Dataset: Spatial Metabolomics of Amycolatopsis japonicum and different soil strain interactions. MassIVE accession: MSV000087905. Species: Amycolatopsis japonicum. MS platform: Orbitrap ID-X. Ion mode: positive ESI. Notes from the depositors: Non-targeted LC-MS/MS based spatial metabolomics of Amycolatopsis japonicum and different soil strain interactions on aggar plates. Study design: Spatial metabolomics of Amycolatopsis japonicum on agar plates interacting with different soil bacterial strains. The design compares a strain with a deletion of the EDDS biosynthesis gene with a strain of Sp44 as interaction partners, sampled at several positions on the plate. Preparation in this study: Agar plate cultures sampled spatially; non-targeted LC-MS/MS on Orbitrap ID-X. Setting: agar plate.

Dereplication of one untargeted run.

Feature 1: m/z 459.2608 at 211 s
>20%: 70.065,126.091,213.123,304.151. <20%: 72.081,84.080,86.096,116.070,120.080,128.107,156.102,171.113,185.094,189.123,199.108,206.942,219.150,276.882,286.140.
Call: Likely formula C24H34N4O5 ([M+H]+, ion C24H35N4O5+). Likely class: Polypeptides. Estimated probability 0.93.
Ranked candidates for C24H34N4O5 [M+H]+: CC(C)C(NC(=O)C(N)Cc1ccccc1)C(=O)N1CCCC1C(=O)N1CCCC1C(=O)O (in silico): 15%; other: 85%

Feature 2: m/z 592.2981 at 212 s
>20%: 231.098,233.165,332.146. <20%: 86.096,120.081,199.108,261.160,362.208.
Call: Likely formula C28H41N5O9 ([M+H]+, ion C28H42N5O9+). Estimated probability 1.00.

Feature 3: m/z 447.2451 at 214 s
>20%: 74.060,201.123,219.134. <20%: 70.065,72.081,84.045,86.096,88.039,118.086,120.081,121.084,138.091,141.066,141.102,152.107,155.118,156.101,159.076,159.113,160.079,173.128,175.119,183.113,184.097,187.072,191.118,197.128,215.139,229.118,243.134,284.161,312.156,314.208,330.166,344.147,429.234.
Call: Likely formula C19H34N4O8 ([M+H]+, ion C19H35N4O8+). Likely class: Polypeptides. Estimated probability 0.98.

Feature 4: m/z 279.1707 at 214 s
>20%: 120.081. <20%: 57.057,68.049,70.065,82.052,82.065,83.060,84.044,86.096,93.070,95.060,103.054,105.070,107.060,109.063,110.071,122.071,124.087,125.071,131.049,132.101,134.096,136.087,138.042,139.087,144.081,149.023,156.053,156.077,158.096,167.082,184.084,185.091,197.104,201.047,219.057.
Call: Ion formula C15H23N2O3+; adduct and structure open. Likely class: Carboxylic acids and derivatives. Possibly formed in the source. Estimated probability 0.99.

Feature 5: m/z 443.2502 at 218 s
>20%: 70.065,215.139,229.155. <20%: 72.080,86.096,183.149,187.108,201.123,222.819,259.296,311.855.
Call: Likely formula C20H34N4O7 ([M+H]+, ion C20H35N4O7+). Estimated probability 0.97.
Ranked candidates for C20H34N4O7 [M+H]+: CC(C)CC(NC(=O)C1CCCN1C(=O)C(NC(=O)C(N)CC(=O)O)C(C)C)C(=O)O (in silico): 7%; CCC(C)C(NC(=O)C1CCCN1C(=O)C(NC(=O)C(N)CC(=O)O)C(C)C)C(=O)O (in silico): 4%; other: 89%

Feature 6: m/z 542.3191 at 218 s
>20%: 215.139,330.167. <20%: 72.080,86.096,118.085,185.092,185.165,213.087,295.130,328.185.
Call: Likely formula C25H43N5O8 ([M+H]+, ion C25H44N5O8+). Likely class: Polypeptides. Estimated probability 0.99.
Ranked candidates for C25H43N5O8 [M+H]+: CCC(C)C(NC(=O)C(N)C(C)C)C(=O)NC(CC(=O)O)C(=O)N1CCCC1C(=O)NC(C(=O)O)C(C)C (in silico): 6%; CC(C)CC(NC(=O)C(N)C(C)C)C(=O)NC(CC(=O)O)C(=O)N1CCCC1C(=O)NC(C(=O)O)C(C)C (in silico): 4%; other: 90%

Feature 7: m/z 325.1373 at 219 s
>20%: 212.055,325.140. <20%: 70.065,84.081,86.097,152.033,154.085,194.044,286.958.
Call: Likely formula C13H22N2O6 ([M+Na]+, ion C13H22N2NaO6+). Likely class: Carboxylic acids and derivatives. Estimated probability 0.99.

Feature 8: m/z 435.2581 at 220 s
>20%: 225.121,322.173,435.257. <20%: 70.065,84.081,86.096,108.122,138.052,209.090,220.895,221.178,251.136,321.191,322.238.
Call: Likely formula C20H36N4O5 ([M+Na]+, ion C20H36N4NaO5+). Likely class: Polypeptides. Estimated probability 0.99.
